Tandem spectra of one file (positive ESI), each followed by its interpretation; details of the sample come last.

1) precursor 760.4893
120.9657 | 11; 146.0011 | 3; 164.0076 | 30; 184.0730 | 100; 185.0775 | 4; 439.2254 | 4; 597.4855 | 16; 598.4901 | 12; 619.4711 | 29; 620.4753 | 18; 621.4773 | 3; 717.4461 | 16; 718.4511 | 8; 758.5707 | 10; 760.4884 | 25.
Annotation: Fragment formulas: 717.4461 C39H67NaO8P+, 620.4753 C35H68NNaO4P+, 164.0076 C2H8NNaO4P+. Composition C41H72NNaO8P+; not identified further. tR 10.3 min.

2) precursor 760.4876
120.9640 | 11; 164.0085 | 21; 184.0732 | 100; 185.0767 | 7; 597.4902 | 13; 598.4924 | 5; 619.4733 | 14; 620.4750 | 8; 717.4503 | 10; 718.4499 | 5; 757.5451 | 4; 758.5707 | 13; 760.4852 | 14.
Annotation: Main product ions: 620.4750 C35H68NNaO4P+, 164.0085 C2H8NNaO4P+. Composition C41H72NNaO8P+; not identified further. tR 10.4 min.

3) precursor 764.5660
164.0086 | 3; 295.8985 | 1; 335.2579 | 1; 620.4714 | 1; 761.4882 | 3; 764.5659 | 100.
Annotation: Lipid HexCer 36:2;O3 (C42H79NO9, [M+Na]+); chains and positions are not fixed. This ion alone may not settle the call. tR 10.5 min.

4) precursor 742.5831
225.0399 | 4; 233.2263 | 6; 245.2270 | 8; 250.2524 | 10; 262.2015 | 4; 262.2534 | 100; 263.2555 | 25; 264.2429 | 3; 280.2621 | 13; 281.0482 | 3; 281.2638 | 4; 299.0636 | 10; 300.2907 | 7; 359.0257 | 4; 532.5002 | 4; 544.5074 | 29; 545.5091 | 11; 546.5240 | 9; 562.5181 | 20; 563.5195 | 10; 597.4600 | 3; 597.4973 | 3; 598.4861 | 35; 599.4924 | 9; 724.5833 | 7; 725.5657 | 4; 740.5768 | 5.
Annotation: Fragments: 544.5074 C36H66NO2+, 262.2534 C18H32N+. Likely formula C42H79NO9 ([M+H]+, ion C42H80NO9+). tR 10.5 min.

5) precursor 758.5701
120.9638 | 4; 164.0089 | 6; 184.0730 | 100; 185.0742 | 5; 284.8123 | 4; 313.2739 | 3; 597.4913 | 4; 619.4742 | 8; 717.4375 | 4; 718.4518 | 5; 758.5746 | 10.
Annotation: [M+H]+ of PC 34:2, C42H80NO8P (rule-based lipid annotation). tR 10.5 min.

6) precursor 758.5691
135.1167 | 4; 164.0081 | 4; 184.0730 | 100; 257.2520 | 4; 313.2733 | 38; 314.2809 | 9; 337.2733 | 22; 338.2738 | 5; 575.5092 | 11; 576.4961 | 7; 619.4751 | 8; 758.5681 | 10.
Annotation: Main product ions: 313.2733 C19H37O3+, 184.0730 C5H15NO4P+. PC 34:2, C42H80NO8P, [M+H]+; phosphatidylcholine by its class-specific fragments. tR 10.6 min.

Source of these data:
Source given for the study: food metagenome
Mass spectrometer: maXis
Study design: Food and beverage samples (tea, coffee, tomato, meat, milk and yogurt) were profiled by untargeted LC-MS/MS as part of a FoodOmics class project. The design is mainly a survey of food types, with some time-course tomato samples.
Run details: method: C18 reversed-phase UHPLC, maXis Impact, positive mode; material: Green tea; extract: ethanol
Dataset: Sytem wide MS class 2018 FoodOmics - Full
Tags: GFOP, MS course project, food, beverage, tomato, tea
